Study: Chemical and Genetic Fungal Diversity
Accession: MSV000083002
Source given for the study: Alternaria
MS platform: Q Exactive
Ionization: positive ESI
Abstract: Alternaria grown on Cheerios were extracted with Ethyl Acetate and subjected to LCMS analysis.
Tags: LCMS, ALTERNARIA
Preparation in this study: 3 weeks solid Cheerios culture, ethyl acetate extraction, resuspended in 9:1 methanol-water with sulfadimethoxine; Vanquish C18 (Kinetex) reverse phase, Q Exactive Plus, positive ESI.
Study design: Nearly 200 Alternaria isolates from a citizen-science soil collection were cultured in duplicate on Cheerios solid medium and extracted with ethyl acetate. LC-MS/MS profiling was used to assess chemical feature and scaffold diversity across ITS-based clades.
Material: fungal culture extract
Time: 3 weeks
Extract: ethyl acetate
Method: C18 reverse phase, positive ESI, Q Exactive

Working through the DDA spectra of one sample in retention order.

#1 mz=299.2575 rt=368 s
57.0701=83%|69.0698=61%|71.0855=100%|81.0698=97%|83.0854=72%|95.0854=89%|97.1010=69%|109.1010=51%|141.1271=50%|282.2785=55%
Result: Ion C18H35O3+, likely [M+H]+ of C18H34O3; structure open. Estimated probability 0.84.
Structure candidates for C18H34O3 [M+H]+, most likely first: 9-Oxooctadecanoic acid, CCCCCCCCCC(=O)CCCCCCCC(=O)O: 46%; 10-Oxooctadecanoic acid, CCCCCCCCC(=O)CCCCCCCCC(=O)O: 5%; FA 18:1+1O, CCCCCCCCC1OC1CCCCCCCC(=O)O: 4%; none of these: 45%
Fragment ions: m/z 57.0701 C4H9+; m/z 69.0698 C5H9+; m/z 71.0855 C5H11+; m/z 81.0698 C6H9+; m/z 83.0854 C6H11+; m/z 95.0854 C7H11+; m/z 97.1010 C7H13+; m/z 109.1010 C8H13+; m/z 141.1271 C9H17O+

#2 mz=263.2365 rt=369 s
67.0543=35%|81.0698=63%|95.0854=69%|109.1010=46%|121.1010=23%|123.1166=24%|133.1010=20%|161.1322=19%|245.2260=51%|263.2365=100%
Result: Ion formula C18H31O+; adduct and structure open. Class: Fatty Acyls. Estimated probability 1.00.
Fragment ions: m/z 67.0543 C5H7+; m/z 81.0698 C6H9+; m/z 95.0854 C7H11+; m/z 109.1010 C8H13+; m/z 121.1010 C9H13+; m/z 123.1166 C9H15+; m/z 133.1010 C10H13+; m/z 161.1322 C12H17+; m/z 245.2260 C18H29+ (loss of H2O); m/z 263.2365 C18H31O+ (precursor)

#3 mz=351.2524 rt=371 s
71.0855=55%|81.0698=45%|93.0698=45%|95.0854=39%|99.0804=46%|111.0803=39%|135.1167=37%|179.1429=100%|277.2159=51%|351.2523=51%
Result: Ion formula C21H35O4+; adduct and structure open. Estimated probability 1.00.
Fragment ions: m/z 71.0855 C5H11+; m/z 81.0698 C6H9+; m/z 93.0698 C7H9+; m/z 95.0854 C7H11+; m/z 99.0804 C6H11O+; m/z 111.0803 C7H11O+; m/z 135.1167 C10H15+; m/z 179.1429 C12H19O+; m/z 277.2159 C18H29O2+ (loss of C3H6O2); m/z 351.2523 C21H35O4+ (precursor)

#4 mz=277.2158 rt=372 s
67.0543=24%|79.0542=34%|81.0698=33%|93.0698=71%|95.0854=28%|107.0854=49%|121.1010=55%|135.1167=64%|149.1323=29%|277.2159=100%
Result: Ion formula C18H29O2+; adduct and structure open. Estimated probability 1.00.
Fragment ions: m/z 67.0543 C5H7+; m/z 79.0542 C6H7+; m/z 81.0698 C6H9+; m/z 93.0698 C7H9+; m/z 95.0854 C7H11+; m/z 107.0854 C8H11+; m/z 121.1010 C9H13+; m/z 135.1167 C10H15+; m/z 149.1323 C11H17+; m/z 277.2159 C18H29O2+ (precursor)

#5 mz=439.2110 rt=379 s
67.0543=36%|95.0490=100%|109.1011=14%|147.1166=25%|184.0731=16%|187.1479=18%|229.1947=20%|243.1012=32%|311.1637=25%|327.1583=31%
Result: Ion formula probably C26H31O6+. Estimated probability 0.79.
Fragment ions: m/z 67.0543 C5H7+; m/z 95.0490 C6H7O+; m/z 109.1011 C8H13+; m/z 147.1166 C11H15+; m/z 184.0731 C9H12O4+•; m/z 187.1479 C14H19+; m/z 229.1947 C17H25+; m/z 243.1012 C15H15O3+; m/z 311.1637 C20H23O3+; m/z 327.1583 C20H23O4+

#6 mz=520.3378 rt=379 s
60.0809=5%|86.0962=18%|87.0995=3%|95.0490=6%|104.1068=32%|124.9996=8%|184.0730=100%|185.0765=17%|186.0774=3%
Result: Fragments are those of a lysophosphatidylcholine. Mass fits LPC 18:2, C26H50NO7P, as [M+H]+. The chain is known only by its carbons and double bonds.
Fragment ions: m/z 60.0809 C3H10N+; m/z 86.0962 C5H12N+; m/z 95.0490 C6H7O+; m/z 104.1068 C5H14NO+; m/z 124.9996 C2H6O4P+; m/z 184.0730 C5H15NO4P+

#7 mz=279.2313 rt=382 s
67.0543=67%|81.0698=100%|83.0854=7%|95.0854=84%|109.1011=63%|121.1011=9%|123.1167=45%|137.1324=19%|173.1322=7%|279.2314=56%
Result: Ion formula C18H31O2+; adduct and structure open. May be an in-source fragment. Estimated probability 1.00.
Fragment ions: m/z 67.0543 C5H7+; m/z 81.0698 C6H9+; m/z 83.0854 C6H11+; m/z 95.0854 C7H11+; m/z 109.1011 C8H13+; m/z 121.1011 C9H13+; m/z 123.1167 C9H15+; m/z 137.1324 C10H17+; m/z 279.2314 C18H31O2+ (precursor)

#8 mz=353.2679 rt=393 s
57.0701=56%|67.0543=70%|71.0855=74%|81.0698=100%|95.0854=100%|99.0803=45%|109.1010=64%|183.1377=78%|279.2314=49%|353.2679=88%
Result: Ion formula C21H37O4+; adduct and structure open. Estimated probability 1.00.
Fragment ions: m/z 57.0701 C4H9+; m/z 67.0543 C5H7+; m/z 71.0855 C5H11+; m/z 81.0698 C6H9+; m/z 95.0854 C7H11+; m/z 99.0803 C6H11O+; m/z 109.1010 C8H13+; m/z 183.1377 C11H19O2+; m/z 279.2314 C18H31O2+ (loss of C3H6O2); m/z 353.2679 C21H37O4+ (precursor)
